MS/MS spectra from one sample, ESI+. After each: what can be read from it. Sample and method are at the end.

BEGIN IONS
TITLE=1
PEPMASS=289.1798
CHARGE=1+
81.070 15 C6H9+
95.086 23 C7H11+
105.070 14 C8H9+
107.086 21 C8H11+
109.101 14 C8H13+
119.085 18 C9H11+
121.101 13 C9H13+
123.117 15 C9H15+
133.102 14 C10H13+
135.080 18 C9H11O+
145.102 20 C11H13+
147.117 13 C11H15+
151.112 18 C10H15O+
157.101 14 C12H13+
159.117 22 C12H15+
171.117 19 C13H15+
173.096 21 C12H13O+
173.133 18 C13H17+
185.133 12 C14H17+
187.112 21 C13H15O+
187.149 22 C14H19+
189.128 12 C13H17O+
197.132 15 C15H17+ (C3H8O3 lost)
201.128 13 C14H17O+ (C4H8O2 lost)
205.123 17 C13H17O2+ (C5H8O lost)
211.148 19 C16H19+ (C2H6O3 lost)
215.108 14
215.144 29 C15H19O+ (C3H6O2 lost)
229.124 22
229.159 64 C16H21O+ (C2H4O2 lost)
231.139 16 C15H19O2+ (C3H6O lost)
257.154 48 C17H21O2+ (CH4O lost)
261.186 14 C17H25O2+ (CO lost)
271.170 41 C18H23O2+ (H2O lost)
271.206 18
289.180 100 C18H25O3+ (precursor)
END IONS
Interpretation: The ion is C18H25O3+. Retention time: 616 s.

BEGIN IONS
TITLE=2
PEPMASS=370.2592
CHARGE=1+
81.070 16 C6H9+
93.070 8 C7H9+
95.086 18 C7H11+
97.065 8 C6H9O+
107.086 11 C8H11+
109.101 17 C8H13+
119.086 12 C9H11+
121.102 13 C9H13+
123.117 9 C9H15+
133.101 12 C10H13+
135.117 9 C10H15+
145.101 9 C11H13+
147.080 8 C10H11O+
147.117 9 C11H15+
149.096 9 C10H13O+
159.117 14 C12H15+
173.097 8 C12H13O+
173.133 7 C13H17+
187.112 13 C13H15O+
201.128 14 C14H17O+
219.138 13
229.123 19
233.154 10
243.138 11
247.131 9
257.117 8
261.149 28
269.248 100 C17H33O2+
275.168 7
289.144 20
289.179 7
293.180 11
303.196 9 C19H27O3+ (CH9NO2 lost)
321.170 29
321.206 8 C19H29O4+ (CH7NO lost)
335.189 10
END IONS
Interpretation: Likely formula C20H32O5 ([M+NH4]+, ion C20H36NO5+). Retention time: 597 s.

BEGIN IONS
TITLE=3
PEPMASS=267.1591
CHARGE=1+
85.065 4
109.065 6 C7H9O+
151.076 12 C9H11O2+
193.123 100 C12H17O2+ (C3H6O2 lost)
207.117 2
207.138 3
235.133 9 C14H19O3+ (CH4O lost)
235.169 3
250.216 4
267.159 25 C15H23O4+ (precursor)
END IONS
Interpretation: Likely formula C15H22O4 ([M+H]+, ion C15H23O4+). Retention time: 603 s.

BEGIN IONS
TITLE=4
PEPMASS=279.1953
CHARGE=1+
119.086 3
131.086 3
145.101 18 C11H13+
159.117 18 C12H15+
163.112 2
191.107 12 C12H15O2+ (C5H12O lost)
201.164 21 C15H21+ (C2H6O3 lost)
205.122 8 C13H17O2+ (C4H10O lost)
219.175 6 C15H23O+ (C2H4O2 lost)
247.169 100 C16H23O2+ (CH4O lost)
279.196 5 C17H27O3+ (precursor)
END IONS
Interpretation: The ion is C17H27O3+. Retention time: 617 s.

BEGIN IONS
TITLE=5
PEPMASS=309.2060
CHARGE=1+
81.070 4
85.029 3
89.060 2
93.070 3
95.086 4 C7H11+
97.065 3
99.044 4
107.086 4
109.065 3
109.101 4
113.060 11 C6H9O2+
119.086 5 C9H11+
121.101 3
133.101 6 C10H13+
135.081 4
145.086 26 C7H13O3+
147.080 4
147.117 3
149.096 2
157.101 4 C12H13+
161.096 14 C11H13O+
165.091 4
175.112 4 C12H15O+
175.148 4
177.128 3
179.107 10 C11H15O2+
185.133 3
193.122 8 C12H17O2+
199.149 3
203.143 71 C14H19O+
217.159 9 C15H21O+ (C3H8O3 lost)
221.118 17 C13H17O3+ (C5H12O lost)
221.154 37 C14H21O2+ (C4H8O2 lost)
235.170 24 C15H23O2+ (C3H6O2 lost)
245.154 7 C16H21O2+ (C2H8O2 lost)
277.180 100 C17H25O3+ (CH4O lost)
END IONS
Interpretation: The ion is C18H29O4+. Retention time: 628 s.

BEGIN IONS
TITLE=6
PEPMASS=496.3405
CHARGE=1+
81.070 4
86.097 11 C5H12N+
95.086 5 C7H11+
104.107 9 C5H14NO+
107.086 2
109.101 3
125.000 5 C2H6O4P+
184.074 100 C5H15NO4P+
211.206 4
285.243 18 C17H33O3+
303.254 2
496.343 3 C24H51NO7P+ (precursor)
END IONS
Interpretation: Lipid: LPC 16:0 (C24H50NO7P, [M+H]+). Retention time: 598 s.

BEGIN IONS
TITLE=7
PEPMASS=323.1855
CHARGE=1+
81.070 1
83.049 1
95.086 1
105.070 1
119.086 2 C9H11+
133.101 2 C10H13+
147.081 2 C10H11O+
161.096 3 C11H13O+
165.091 1
175.075 1
175.112 1
175.148 1
179.107 2 C11H15O2+
185.133 1
189.091 3 C12H13O2+
191.107 2 C12H15O2+
199.148 2 C15H19+
203.107 3 C13H15O2+
203.144 1
205.122 1
207.102 5 C12H15O3+
217.086 1
217.159 3 C15H21O+
231.138 6 C15H19O2+ (C3H8O3 lost)
235.097 3 C13H15O4+ (C5H12O lost)
239.128 9 C13H19O4+ (C5H8O lost)
245.154 10 C16H21O2+ (C2H6O3 lost)
247.170 2 C16H23O2+ (C2H4O3 lost)
249.112 9 C14H17O4+ (C4H10O lost)
249.148 1
265.142 1
273.149 2 C17H21O3+ (CH6O2 lost)
291.159 37 C17H23O4+ (CH4O lost)
305.175 32 C18H25O4+ (H2O lost)
309.089 1
323.186 100 C18H27O5+ (precursor)
END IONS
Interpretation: Likely formula C18H26O5 ([M+H]+, ion C18H27O5+). Retention time: 603 s.

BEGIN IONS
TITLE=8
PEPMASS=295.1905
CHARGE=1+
81.070 10 C6H9+
83.086 3
93.070 4 C7H9+
95.086 7 C7H11+
98.984 12
101.060 78 C5H9O2+
105.070 6 C8H9+
107.086 5 C8H11+
109.101 7 C8H13+
119.085 4 C9H11+
121.101 6 C9H13+
123.081 4 C8H11O+
123.117 6 C9H15+
127.016 10
129.055 100 C6H9O3+
133.101 7 C10H13+
137.097 3
147.117 5 C11H15+
149.133 4
159.117 4 C12H15+
175.149 3
179.107 22 C11H15O2+
193.122 15 C12H17O2+
211.112 5 C15H15O+ (C2H12O3 lost)
221.134 18
221.154 4
235.148 10
235.169 74 C15H23O2+ (C2H4O2 lost)
239.106 3
253.160 4
263.143 9
263.165 89 C16H23O3+ (CH4O lost)
263.199 6
277.157 5
277.216 4
295.191 20 C17H27O4+ (precursor)
END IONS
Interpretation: Likely formula C17H26O4 ([M+H]+, ion C17H27O4+). Retention time: 638 s.

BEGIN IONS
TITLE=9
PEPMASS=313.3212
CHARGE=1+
81.070 3 C6H9+
91.054 6 C7H7+
95.049 1
95.086 3 C7H11+
105.070 2
107.086 2
109.101 2
119.086 3 C9H11+
121.101 2 C9H13+
130.159 1
133.101 2
142.159 46 C9H20N+
145.101 2
147.117 1
149.023 4
157.101 2
165.092 1
169.101 1
171.116 1
172.170 58 C10H22NO+
183.117 1
184.169 2
185.133 1
193.086 2
197.133 1
221.134 1
225.128 2
225.163 1
239.144 9
245.155 1
253.159 4
253.195 1
263.201 4
281.154 4
295.168 2
313.322 100 C19H41N2O+ (precursor)
END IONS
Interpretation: Likely formula C19H40N2O ([M+H]+, ion C19H41N2O+). Retention time: 630 s.

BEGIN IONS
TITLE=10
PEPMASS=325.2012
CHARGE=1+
111.044 5 C6H7O2+
115.039 3
153.055 8 C8H9O3+
181.049 5 C9H9O4+
181.122 3
191.107 5 C12H15O2+
209.117 100 C12H17O3+
219.102 3
237.112 91 C13H17O4+ (C5H12O lost)
251.128 3
269.138 20 C14H21O5+ (C4H8 lost)
293.175 8 C17H25O4+ (CH4O lost)
325.201 5 C18H29O5+ (precursor)
END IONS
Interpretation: Tentative composition C18H29O5+. Retention time: 601 s.

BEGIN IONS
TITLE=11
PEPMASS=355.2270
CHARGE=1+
79.054 4
81.070 9 C6H9+
83.050 3
95.086 3
99.081 3
107.085 3
109.101 4
115.076 7 C6H11O2+
119.086 3
121.101 4
133.101 4 C10H13+
151.112 2
157.101 2
171.117 4
175.016 9
183.117 100 C14H15+
197.133 24 C15H17+
207.117 14 C16H15+
209.133 2
221.133 6 C17H17+
223.149 4 C17H19+
225.128 52 C16H17O+
229.060 5
235.149 3
239.143 42 C17H19O+
257.155 3
263.179 6 C20H23+ (C3H8O3 lost)
267.139 2
271.169 3
277.195 7 C21H25+ (C2H6O3 lost)
281.190 100 C20H25O+ (C3H6O2 lost)
295.170 3
305.189 4
323.164 4
323.200 27 C22H27O2+ (CH4O lost)
355.230 9 C23H31O3+ (precursor)
END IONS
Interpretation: The ion is C23H31O3+. Retention time: 636 s.

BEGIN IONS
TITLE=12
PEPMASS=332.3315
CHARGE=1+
91.054 42 C7H7+
119.086 1
240.269 26 C16H34N+ (C7H8 lost)
332.331 100 C23H42N+ (precursor)
END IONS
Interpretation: Benzyl-dimethyl-tetradecylammonium, CCCCCCCCCCCCCC[N+](C)(C)Cc1ccccc1 or a close isomer (C23H42N, [M]+). Class: Benzene and substituted derivatives. Retention time: 607 s.
Possible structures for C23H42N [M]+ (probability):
  99% Benzyl-dimethyl-tetradecylammonium, CCCCCCCCCCCCCC[N+](C)(C)Cc1ccccc1
  1% not listed

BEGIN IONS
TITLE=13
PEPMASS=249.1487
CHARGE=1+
81.070 9 C6H9+
85.065 77 C5H9O+
93.070 9 C7H9+
95.086 8 C7H11+
105.070 11 C8H9+
107.086 9 C8H11+
109.065 6 C7H9O+
109.101 6 C8H13+
119.086 13 C9H11+
121.029 11 C7H5O2+
121.065 6 C8H9O+
121.101 8 C9H13+
127.039 6 C6H7O3+
133.101 13 C10H13+
135.081 9 C9H11O+
145.101 8 C11H13+
147.081 10 C10H11O+
147.117 11 C11H15+
149.060 100 C9H9O2+
149.096 7 C10H13O+
157.101 10 C12H13+ (C3H8O3 lost)
161.097 12 C11H13O+ (C4H8O2 lost)
161.132 11 C12H17+ (C3H4O3 lost)
171.117 13 C13H15+ (C2H6O3 lost)
175.076 7 C11H11O2+ (C4H10O lost)
175.112 33 C12H15O+ (C3H6O2 lost)
175.148 10 C13H19+ (C2H2O3 lost)
189.091 13 C12H13O2+ (C3H8O lost)
189.128 33 C13H17O+ (C2H4O2 lost)
189.164 6
193.086 9 C11H13O3+ (C4H8 lost)
203.143 6 C14H19O+ (CH2O2 lost)
217.123 44 C14H17O2+ (CH4O lost)
231.138 11 C15H19O2+ (H2O lost)
231.174 8
249.149 55 C15H21O3+ (precursor)
END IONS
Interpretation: The ion is C15H21O3+. Retention time: 586 s.

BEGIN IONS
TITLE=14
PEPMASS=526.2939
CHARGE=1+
79.055 18 C6H7+
81.070 14 C6H9+
86.097 5 C5H12N+
91.054 20 C7H7+
93.070 20 C7H9+
95.049 4 C6H7O+
95.086 12 C7H11+
105.070 14 C8H9+
107.086 11 C8H11+
109.065 3
109.101 5 C8H13+
117.070 9 C9H9+
119.086 14 C9H11+
121.065 2
121.101 8 C9H13+
123.081 3
129.070 3
131.086 10 C10H11+
133.101 9 C10H13+
135.081 4 C9H11O+
135.117 4
143.086 5 C11H11+
145.101 8 C11H13+
147.081 3
147.117 6 C11H15+
149.097 3
157.101 4 C12H13+
159.117 5 C12H15+
161.096 3
161.133 3
169.101 3
171.117 4 C13H15+
173.132 3
184.074 45 C5H15NO4P+
185.133 3
385.274 100 C25H37O3+
END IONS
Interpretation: The ion is C27H45NO7P+. Class: Glycerophospholipids. Retention time: 585 s.

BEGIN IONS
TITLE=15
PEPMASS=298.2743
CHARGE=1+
79.054 17 C6H7+
81.070 100 C6H9+
83.086 66 C6H11+
91.054 13 C7H7+
93.070 14 C7H9+
95.086 67 C7H11+
97.101 76 C7H13+
105.070 13 C8H9+
107.086 34 C8H11+
109.101 56 C8H13+
111.117 39 C8H15+
113.024 88
119.086 48 C9H11+
121.101 26 C9H13+
123.117 62 C9H15+
125.133 12 C9H17+
133.101 32 C10H13+
135.117 19 C10H15+
137.133 11 C10H17+
141.128 77 C9H17O+
147.117 24 C11H15+
149.133 21 C11H17+
151.112 15 C10H15O+
161.133 25 C12H17+
163.148 15 C12H19+
175.148 17
179.143 12
179.180 11 C13H23+
189.164 12
245.227 56 C18H29+ (2 H2O + NH3 lost)
249.149 13
253.253 23 C17H33O+ (CH3NO lost)
263.237 54 C18H31O+ (H2O + NH3 lost)
280.263 13 C18H34NO+ (H2O lost)
281.247 23 C18H33O2+ (NH3 lost)
298.276 56 C18H36NO2+ (precursor)
END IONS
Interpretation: The ion is C18H36NO2+. Retention time: 622 s.

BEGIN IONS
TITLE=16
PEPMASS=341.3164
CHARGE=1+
142.159 40 C9H20N+
170.154 40 C10H20NO+
172.170 48 C10H22NO+
184.170 5 C11H22NO+
212.165 91 C12H22NO2+
313.322 100 C19H41N2O+ (CO lost)
341.317 13 C20H41N2O2+ (precursor)
END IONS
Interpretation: The ion is C20H41N2O2+. Retention time: 628 s.

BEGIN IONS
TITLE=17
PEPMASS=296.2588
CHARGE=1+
79.054 7 C6H7+
81.070 60 C6H9+
83.086 12 C6H11+
85.101 16 C6H13+
91.054 5 C7H7+
93.070 11 C7H9+
95.086 71 C7H11+
97.101 6 C7H13+
99.081 7 C6H11O+
105.070 5 C8H9+
107.086 12 C8H11+
109.101 42 C8H13+
111.081 16 C7H11O+
113.096 18 C7H13O+
119.086 6 C9H11+
121.101 14 C9H13+
123.117 21 C9H15+
131.086 5 C10H11+
133.101 14 C10H13+
135.117 12 C10H15+
137.133 9 C10H17+
145.101 5 C11H13+
147.117 10 C11H15+
149.133 14 C11H17+
159.117 6 C12H15+
161.132 5 C12H17+
163.148 6 C12H19+
167.143 5 C11H19O+
173.133 8
209.154 5 C13H21O2+ (C5H13N lost)
236.136 6
243.211 9 C18H27+ (2 H2O + NH3 lost)
251.237 7 C17H31O+ (CH3NO lost)
261.222 15 C18H29O+ (H2O + NH3 lost)
279.232 100 C18H31O2+ (NH3 lost)
296.260 25 C18H34NO2+ (precursor)
END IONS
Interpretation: The ion is C18H34NO2+. Retention time: 604 s.

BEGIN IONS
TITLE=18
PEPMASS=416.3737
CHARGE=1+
84.081 2
88.076 8 C4H10NO+
95.086 2
114.091 13 C6H12NO+
132.102 100 C6H14NO2+
150.113 4 C6H16NO3+
283.263 9 C18H35O2+
311.295 71 C20H39O2+
416.374 69 C24H50NO4+ (precursor)
END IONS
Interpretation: The ion is C24H50NO4+. Retention time: 620 s.

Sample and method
Source given for the study: Ocean Environmental Samples
MS platform: Q Exactive
Study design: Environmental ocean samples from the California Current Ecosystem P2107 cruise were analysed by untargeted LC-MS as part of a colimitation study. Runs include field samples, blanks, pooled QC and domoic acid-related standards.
Method: Q Exactive
Project: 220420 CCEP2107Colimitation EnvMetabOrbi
